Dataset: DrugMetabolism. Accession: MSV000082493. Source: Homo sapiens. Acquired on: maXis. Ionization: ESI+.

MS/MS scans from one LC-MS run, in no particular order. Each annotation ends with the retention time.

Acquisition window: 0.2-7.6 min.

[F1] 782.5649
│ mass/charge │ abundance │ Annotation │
│ 146.9801 │ 0.12 │ C2H5NaO4P+ │
│ 184.0722 │ 0.43 │  │
│ 577.5159 │ 0.08 │  │
│ 578.5266 │ 0.05 │  │
│ 598.4791 │ 0.02 │  │
│ 599.4999 │ 0.17 │  │
│ 600.4980 │ 0.04 │  │
│ 723.4984 │ 0.22 │  │
│ 724.4953 │ 0.08 │  │
│ 725.4937 │ 0.02 │  │
│ 779.5942 │ 0.03 │  │
│ 780.5514 │ 0.05 │  │
│ 782.5664 │ 1.00 │ C42H82NNaO8P+ (precursor) │
Composition C42H82NNaO8P+; not identified further. Confidence 0.97. RT 5.26 min.

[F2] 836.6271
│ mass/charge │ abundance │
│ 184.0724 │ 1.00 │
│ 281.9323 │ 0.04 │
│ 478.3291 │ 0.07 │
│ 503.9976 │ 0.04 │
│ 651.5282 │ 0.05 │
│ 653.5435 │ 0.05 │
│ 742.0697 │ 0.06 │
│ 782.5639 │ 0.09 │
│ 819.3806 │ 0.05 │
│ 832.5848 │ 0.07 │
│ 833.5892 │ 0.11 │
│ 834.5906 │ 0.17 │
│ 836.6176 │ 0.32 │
Composition C47H92KNO6P+; not identified further. Another ion of the same compound would help confirm this. Confidence 0.91. RT 5.62 min.

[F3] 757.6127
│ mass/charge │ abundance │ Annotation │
│ 184.0721 │ 1.00 │ C5H15NO4P+ │
│ 185.0752 │ 0.08 │  │
C43H86N2O6P+; most likely C43H85N2O6P as [M+H]+. No structure assigned. Confidence 0.99. RT 5.03 min.

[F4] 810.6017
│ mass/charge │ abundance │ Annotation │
│ 146.9802 │ 0.05 │  │
│ 184.0723 │ 1.00 │ C5H15NO4P+ │
│ 185.0754 │ 0.05 │  │
│ 625.5178 │ 0.14 │  │
│ 626.5164 │ 0.06 │  │
│ 749.5062 │ 0.08 │  │
│ 750.5049 │ 0.06 │  │
│ 808.5812 │ 0.62 │  │
│ 810.5984 │ 0.38 │ C46H85NO8P+ (precursor) │
C46H85NO8P+; most likely C46H84NO8P as [M+H]+. No structure assigned. Class: Glycerophospholipids. Confidence 0.92. RT 5.83 min.

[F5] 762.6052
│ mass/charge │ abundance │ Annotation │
│ 184.0722 │ 1.00 │ C5H15NO4P+ │
│ 760.5871 │ 0.36 │  │
Lipid PC 34:0 (C42H84NO8P, [M+H]+); chains and positions are not fixed. Confidence 0.91. RT 6.04 min.
